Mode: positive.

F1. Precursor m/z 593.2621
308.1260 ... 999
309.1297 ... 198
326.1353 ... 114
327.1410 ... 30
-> Composition C34H38N2NaO6+; not identified further. Estimated probability 0.96. RT = 362 s.
Assigned peaks: 308.1260 = C17H19NNaO3+ | 326.1353 = C17H21NNaO4+

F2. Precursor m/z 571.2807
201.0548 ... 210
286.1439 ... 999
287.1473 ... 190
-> Composition C34H39N2O6+; not identified further. Estimated probability 1.00. RT = 362 s.
Assigned peaks: 201.0548 = C12H9O3+ | 286.1439 = C17H20NO3+

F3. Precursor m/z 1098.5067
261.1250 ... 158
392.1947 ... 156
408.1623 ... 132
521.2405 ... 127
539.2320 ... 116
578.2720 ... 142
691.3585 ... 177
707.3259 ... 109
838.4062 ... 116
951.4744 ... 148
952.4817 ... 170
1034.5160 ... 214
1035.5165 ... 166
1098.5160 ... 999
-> No annotation. RT = 375 s

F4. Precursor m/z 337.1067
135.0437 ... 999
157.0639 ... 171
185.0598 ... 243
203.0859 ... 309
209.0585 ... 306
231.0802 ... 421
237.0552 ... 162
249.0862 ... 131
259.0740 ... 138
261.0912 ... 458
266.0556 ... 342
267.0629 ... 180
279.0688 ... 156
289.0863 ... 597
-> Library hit: Sesamin; C20H18O6; [M+H-H2O]+; c1cc2c(cc1C1OCC3C(c4ccc5c(c4)OCO5)OCC13)OCO2. RT = 379 s.
Assigned peaks: 135.0437 = C8H7O2+ | 185.0598 = C12H9O2+ | 203.0859 = C16H11+ | 231.0802 = C17H11O+ | 237.0552 = C15H9O3+ | 261.0912 = C18H13O2+ | 289.0863 = C19H13O3+

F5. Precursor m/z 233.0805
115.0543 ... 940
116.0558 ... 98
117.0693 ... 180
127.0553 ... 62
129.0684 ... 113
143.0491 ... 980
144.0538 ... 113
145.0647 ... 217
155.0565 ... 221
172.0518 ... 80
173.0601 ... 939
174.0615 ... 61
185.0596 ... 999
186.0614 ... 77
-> Composition C13H13O4+; not identified further. Estimated probability 0.99. RT = 379 s.
Assigned peaks: 115.0543 = C9H7+ | 117.0693 = C9H9+ | 143.0491 = C10H7O+ | 145.0647 = C10H9O+ | 173.0601 = C11H9O2+ | 185.0596 = C12H9O2+
Ranked candidates for C13H12O4 [M+H]+: methyl (2E,4E)-5-(1,3-benzodioxol-5-yl)penta-2,4-dienoate, COC(=O)C=CC=Cc1ccc2c(c1)OCO2, p=0.06 | O=C1CC2Cc3cc4c(cc3CC2O1)OCO4, p=0.04 | 5-(1,3-benzodioxol-5-yl)-3-methylpenta-2,4-dienoic acid, CC(C=Cc1ccc2c(c1)OCO2)=CC(=O)O, p=0.04 | something else, p=0.86

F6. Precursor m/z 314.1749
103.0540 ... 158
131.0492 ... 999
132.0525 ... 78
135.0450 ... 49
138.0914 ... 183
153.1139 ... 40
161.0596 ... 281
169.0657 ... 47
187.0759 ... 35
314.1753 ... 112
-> Composition C19H24NO3+; not identified further. Likely class: Benzodioxoles. Estimated probability 1.00. RT = 389 s.
Assigned peaks: 103.0540 = C8H7+ | 131.0492 = C9H7O+ | 135.0450 = C8H7O2+ | 138.0914 = C8H12NO+ | 161.0596 = C10H9O2+ | 169.0657 = C12H9O+ | 314.1753 = C19H24NO3+ precursor

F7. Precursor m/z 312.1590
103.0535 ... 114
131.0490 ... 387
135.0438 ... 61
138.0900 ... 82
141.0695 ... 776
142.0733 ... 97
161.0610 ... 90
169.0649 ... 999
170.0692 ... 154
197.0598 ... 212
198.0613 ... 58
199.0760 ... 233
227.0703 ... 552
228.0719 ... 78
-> Composition C19H22NO3+; not identified further. Estimated probability 1.00. RT = 393 s.
Assigned peaks: 103.0535 = C8H7+ | 131.0490 = C9H7O+ | 135.0438 = C8H7O2+ | 141.0695 = C11H9+ | 169.0649 = C12H9O+ | 197.0598 = C13H9O2+ | 199.0760 = C13H11O2+ | 227.0703 = C14H11O3+

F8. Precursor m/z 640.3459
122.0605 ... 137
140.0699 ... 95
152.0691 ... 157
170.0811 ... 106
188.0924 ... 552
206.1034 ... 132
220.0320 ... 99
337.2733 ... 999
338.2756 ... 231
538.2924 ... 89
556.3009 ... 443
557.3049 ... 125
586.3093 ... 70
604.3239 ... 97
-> C29H55NO12P+; most likely C29H54NO12P as [M+H]+. No structure assigned. Estimated probability 0.98. RT = 398 s.
Assigned peaks: 122.0605 = C7H8NO+ | 140.0699 = C7H10NO2+ | 170.0811 = C8H12NO3+ | 188.0924 = C8H14NO4+ | 337.2733 = C21H37O3+ | 538.2924 = C28H45NO7P+ | 604.3239 = C29H51NO10P+
Ranked candidates for C29H54NO12P [M+H]+: CCCCCC=CCC=CCCCCCCCC(=O)OCC(O)COP(=O)(O)OCCNCC1(O)OCC(O)C(O)C1O, p=0.44 | CCCCCC=CCC=CCCCCCCCC(=O)OC(CO)COP(=O)(O)OCCNCC1(O)OCC(O)C(O)C1O, p=0.27 | Hexosyl LPE 18:2, CCCCCC=CCC=CCCCCCCCC(=O)OC(CO)COP(=O)(O)OCCNC1OC(CO)C(O)C(O)C1O, p=0.06 | something else, p=0.23

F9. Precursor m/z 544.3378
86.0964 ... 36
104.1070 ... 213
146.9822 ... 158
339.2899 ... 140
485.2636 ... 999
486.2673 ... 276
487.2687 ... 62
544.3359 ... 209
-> C26H52NNaO7P+; most likely C26H52NO7P as [M+Na]+. No structure assigned. Estimated probability 0.99. RT = 431 s.
Assigned peaks: 104.1070 = C5H14NO+ | 146.9822 = C2H5NaO4P+ | 339.2899 = C21H39O3+ | 485.2636 = C23H43NaO7P+ | 544.3359 = C26H52NNaO7P+ precursor

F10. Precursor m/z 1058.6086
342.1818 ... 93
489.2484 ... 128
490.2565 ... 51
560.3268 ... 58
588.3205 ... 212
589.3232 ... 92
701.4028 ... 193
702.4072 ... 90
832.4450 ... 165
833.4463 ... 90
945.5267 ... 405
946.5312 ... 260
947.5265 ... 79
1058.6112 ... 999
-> C56H84N9O9S+; most likely C56H83N9O9S as [M+H]+. No structure assigned. Estimated probability 0.91. RT = 442 s.
Assigned peaks: 945.5267 = C50H73N8O8S+ | 946.5312 = C50H74N8O8S+• | 1058.6112 = C56H84N9O9S+ precursor
Ranked candidates for C56H83N9O9S [M+H]+: Cyclolinopeptide B, CCC(C)C1NC(=O)C(C(C)C)NC(=O)C(Cc2ccccc2)NC(=O)C(Cc2ccccc2)NC(=O)C2CCCN2C(=O)C2CCCN2C(=O)C(C(C)CC)NC(=O)C(CC(C)C)NC(=O)C(CCSC)NC1=O, p=0.47 | CCC(C)C1NC(=O)C(CCSC)NC(=O)C(C(C)CC)NC(=O)C(C(C)C)NC(=O)C(Cc2ccccc2)NC(=O)C(Cc2ccccc2)NC(=O)C2CCCN2C(=O)C2CCCN2C(=O)C(C(C)CC)NC1=O, p=0.13 | something else, p=0.40

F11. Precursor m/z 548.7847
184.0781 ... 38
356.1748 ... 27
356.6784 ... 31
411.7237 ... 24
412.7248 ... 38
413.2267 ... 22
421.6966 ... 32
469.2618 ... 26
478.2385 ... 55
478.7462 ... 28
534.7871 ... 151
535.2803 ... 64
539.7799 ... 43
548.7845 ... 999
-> Not annotated. RT = 442 s

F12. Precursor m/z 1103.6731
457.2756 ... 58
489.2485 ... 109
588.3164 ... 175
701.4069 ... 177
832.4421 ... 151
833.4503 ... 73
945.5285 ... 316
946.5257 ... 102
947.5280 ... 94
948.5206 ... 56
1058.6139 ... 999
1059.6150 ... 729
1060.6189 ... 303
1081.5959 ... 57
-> Unknown. RT = 446 s

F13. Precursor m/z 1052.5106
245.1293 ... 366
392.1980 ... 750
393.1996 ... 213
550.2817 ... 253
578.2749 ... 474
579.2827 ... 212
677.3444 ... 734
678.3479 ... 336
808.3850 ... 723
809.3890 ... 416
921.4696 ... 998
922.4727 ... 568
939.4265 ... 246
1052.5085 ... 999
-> C55H74N9O8S2+; most likely C55H73N9O8S2 as [M+H]+. No structure assigned. Estimated probability 0.95. RT = 448 s.
Ranked candidates for C55H73N9O8S2 [M+H]+: CCC(C)C1NC(=O)C(CCSC)NC(=O)C(C(C)C)NC(=O)C(Cc2c[nH]c3ccccc23)NC(=O)C(Cc2ccccc2)NC(=O)C(Cc2ccccc2)NC(=O)C2CCCN2C(=O)C(CCSC)NC1=O (in silico), p=0.16 | CSCCC1N=C(O)C(CC(C)C)N=C(O)C(CCSC)N=C(O)C(C(C)C)N=C(O)C(Cc2c[nH]c3ccccc23)N=C(O)C(Cc2ccccc2)N=C(O)C(Cc2ccccc2)N=C(O)C2CCCN2C1=O, p=0.04 | something else, p=0.80

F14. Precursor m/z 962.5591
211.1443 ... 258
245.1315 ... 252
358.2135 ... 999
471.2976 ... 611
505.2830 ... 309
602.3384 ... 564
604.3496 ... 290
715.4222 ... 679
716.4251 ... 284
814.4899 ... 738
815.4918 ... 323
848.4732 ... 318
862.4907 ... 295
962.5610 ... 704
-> Unknown. RT = 455 s

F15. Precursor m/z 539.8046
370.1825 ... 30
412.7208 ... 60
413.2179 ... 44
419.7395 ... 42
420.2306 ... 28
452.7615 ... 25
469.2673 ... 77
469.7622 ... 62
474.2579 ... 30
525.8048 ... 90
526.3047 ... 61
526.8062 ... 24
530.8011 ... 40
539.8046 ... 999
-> Unassigned. RT = 460 s

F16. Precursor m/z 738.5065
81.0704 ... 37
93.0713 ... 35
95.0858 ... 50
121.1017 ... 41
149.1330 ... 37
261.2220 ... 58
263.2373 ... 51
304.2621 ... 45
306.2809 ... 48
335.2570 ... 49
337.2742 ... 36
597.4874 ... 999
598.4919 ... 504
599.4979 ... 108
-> Level 3: PE 36:5 | C41H72NO8P | [M+H]+. Only the total of carbons and double bonds is known. RT = 609 s.
Assigned peaks: 95.0858 = C7H11+ | 121.1017 = C9H13+ | 261.2220 = C18H29O+ | 263.2373 = C18H31O+ | 335.2570 = C21H35O3+ | 597.4874 = C39H65O4+

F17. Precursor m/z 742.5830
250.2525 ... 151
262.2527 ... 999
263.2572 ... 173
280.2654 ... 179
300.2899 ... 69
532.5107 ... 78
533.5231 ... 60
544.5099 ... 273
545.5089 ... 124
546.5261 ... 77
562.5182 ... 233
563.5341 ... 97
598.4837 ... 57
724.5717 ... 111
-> C42H80NO9+; most likely C42H79NO9 as [M+H]+. No structure assigned. Likely class: Sphingolipids. Estimated probability 0.98. RT = 628 s.
Assigned peaks: 250.2525 = C17H32N+ | 262.2527 = C18H32N+ | 300.2899 = C18H38NO2+ | 532.5107 = C35H66NO2+ | 544.5099 = C36H66NO2+ | 545.5089 = C40H65+ | 546.5261 = C36H68NO2+ | 562.5182 = C36H68NO3+ | 724.5717 = C42H78NO8+

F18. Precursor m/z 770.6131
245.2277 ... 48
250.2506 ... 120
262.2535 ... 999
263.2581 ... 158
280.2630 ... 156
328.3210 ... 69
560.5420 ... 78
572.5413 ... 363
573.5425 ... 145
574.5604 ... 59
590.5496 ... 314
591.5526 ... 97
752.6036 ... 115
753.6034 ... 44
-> Lipid HexCer 38:2;O3 (C44H83NO9, [M+H]+); chains and positions are not fixed. Estimated probability 0.99. RT = 661 s.
Assigned peaks: 262.2535 = C18H32N+ | 280.2630 = C18H34NO+ | 328.3210 = C20H42NO2+ | 560.5420 = C37H70NO2+ | 572.5413 = C38H70NO2+ | 590.5496 = C38H72NO3+ | 752.6036 = C44H82NO8+

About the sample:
Source given for the study: food metagenome
MS platform: maXis
Preparation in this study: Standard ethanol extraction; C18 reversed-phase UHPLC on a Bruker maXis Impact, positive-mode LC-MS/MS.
Extract: ethanol
Method: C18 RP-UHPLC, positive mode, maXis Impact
Dataset: GFOP - Food - Plate10 complex condiments
Accession: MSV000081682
